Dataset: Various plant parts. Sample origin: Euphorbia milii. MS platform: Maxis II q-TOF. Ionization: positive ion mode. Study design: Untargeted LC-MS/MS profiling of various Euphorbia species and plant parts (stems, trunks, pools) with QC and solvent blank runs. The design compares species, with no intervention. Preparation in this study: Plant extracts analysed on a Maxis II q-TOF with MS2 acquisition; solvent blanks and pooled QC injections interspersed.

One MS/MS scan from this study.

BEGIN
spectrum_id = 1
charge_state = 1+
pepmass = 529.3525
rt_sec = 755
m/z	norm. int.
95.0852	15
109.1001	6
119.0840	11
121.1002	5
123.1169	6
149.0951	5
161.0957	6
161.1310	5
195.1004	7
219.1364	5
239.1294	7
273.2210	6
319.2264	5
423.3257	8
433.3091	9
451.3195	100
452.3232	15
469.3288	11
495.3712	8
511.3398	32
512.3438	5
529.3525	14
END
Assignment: Composition C32H49O6+; not identified further. Estimated probability 0.94.
Peak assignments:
  529.3525 precursor
  511.3398 C32H47O5+ (loss of H2O)
  469.3288 C30H45O4+ (loss of C2H4O2)
  451.3195 C30H43O3+ (loss of C2H6O3)
  433.3091 C30H41O2+ (loss of C2H8O4)
  423.3257 C29H43O2+ (loss of C3H6O4)
  319.2264 C20H31O3+
  273.2210 C19H29O+
  239.1294 C13H19O4+
  219.1364 C14H19O2+
  195.1004 C11H15O3+
  161.0957 C11H13O+
  149.0951 C10H13O+
  123.1169 C9H15+
  119.0840 C9H11+
  109.1001 C8H13+
  95.0852 C7H11+
